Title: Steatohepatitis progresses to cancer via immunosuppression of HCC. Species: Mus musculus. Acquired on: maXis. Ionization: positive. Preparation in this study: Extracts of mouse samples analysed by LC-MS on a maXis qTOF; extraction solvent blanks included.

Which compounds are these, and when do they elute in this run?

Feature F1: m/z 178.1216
**s, over 50%** 178.1221 [precursor]
**m, 10 to 50%** 119.0484 [C8H7O+ (loss of C3H9N)]
**w, up to 10%** 101.0967; 160.8372; 160.9429
ID: Composition C11H16NO+; not identified further. (p = 0.97). Retention 13.0 min.

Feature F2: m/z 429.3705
**s, over 50%** 429.3709 [precursor]
**m, 10 to 50%** 165.0908 [C10H13O2+]
**w, up to 10%** 149.0946 [C10H13O+]; 166.0913; 177.0901 [C11H13O2+]; 177.1212; 179.1052 [C11H15O2+]; 191.1055 [C12H15O2+]; 205.1179; 215.1445; 219.1340; 333.0069; 427.3135; 427.3531
ID: Composition C29H49O2+; not identified further. (p = 0.97). Retention 12.7 min.

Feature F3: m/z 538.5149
**s, over 50%** 264.2657 [C18H34N+]; 520.5035 [C34H66NO2+ (loss of H2O)]
**m, 10 to 50%** 252.2648 [C17H34N+]; 265.2723; 298.2744; 521.5166; 538.5178 [precursor]
**w, up to 10%** 82.0684; 256.2634; 280.2617 [C18H34NO+]; 282.2740; 502.5107; 521.4693; 522.4968
ID: Head-group and chain ions give ceramide: Cer 18:1;O2/16:0, C34H67NO3, [M+H]+. Double-bond positions are not determined. Retention 13.8 min.

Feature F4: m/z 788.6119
**s, over 50%** 184.0711 [C5H15NO4P+]
**m, 10 to 50%** 185.0741; 786.6036; 788.6175 [precursor]
**w, up to 10%** 784.5802; 785.5762; 785.6216
ID: Level 3: PC 36:1 | C44H86NO8P | [M+H]+. Retention 12.4 min.

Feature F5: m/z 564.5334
**s, over 50%** 264.2663 [C18H34N+]; 546.5233 [C36H68NO2+ (loss of H2O)]
**m, 10 to 50%** 252.2650 [C17H34N+]; 265.2685; 282.2782 [C18H36NO+]; 547.5241; 564.5303 [precursor]
**w, up to 10%** 262.2824; 264.1703; 283.2875; 546.4064; 548.5424; 561.3304; 561.4937
ID: Cer 18:1;O2/18:1, C36H69NO3, [M+H]+; ceramide by its class-specific fragments. Double-bond positions are not determined. Retention 13.9 min.

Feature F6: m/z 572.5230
**s, over 50%** 282.2767 [C18H36NO+]; 572.5242 [precursor]
**m, 10 to 50%** 252.2663 [C17H34N+]; 264.2698; 265.2574; 283.2840; 300.2885 [C18H38NO2+]; 554.5165; 555.5212
**w, up to 10%** 254.2801; 272.2563 [C16H34NO2+]; 292.2616 [C19H34NO+]; 301.2910; 536.5101
ID: Likely formula C34H69NO5 ([M+H]+, ion C34H70NO5+). (p = 0.94). Retention 12.8 min.

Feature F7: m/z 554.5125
**s, over 50%** 264.2672 [C18H34N+]; 536.5029 [C34H66NO3+ (loss of H2O)]
**m, 10 to 50%** 142.9371; 282.2781 [C18H36NO+]; 518.4918 [C34H64NO2+ (loss of 2 H2O)]; 537.5082
**w, up to 10%** 252.2652 [C17H34N+]; 253.2698; 265.2700; 506.4984; 511.2815; 519.4994; 536.3993; 538.5161
ID: Likely formula C34H67NO4 ([M+H]+, ion C34H68NO4+). Class: Organooxygen compounds. (p = 0.98). Retention 13.3 min.

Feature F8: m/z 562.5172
**s, over 50%** 264.2661 [C18H34N+]; 544.5080 [C36H66NO2+ (loss of H2O)]
**m, 10 to 50%** 265.2680; 282.2774 [C18H36NO+]; 526.5002; 545.5112
**w, up to 10%** 252.2677 [C17H34N+]; 266.2670; 283.2804; 484.7933; 527.4838; 546.5296; 559.3778; 559.5149
ID: ceramide; Cer 18:1;O2/18:2; C36H67NO3; [M+H]+. Retention 13.3 min.
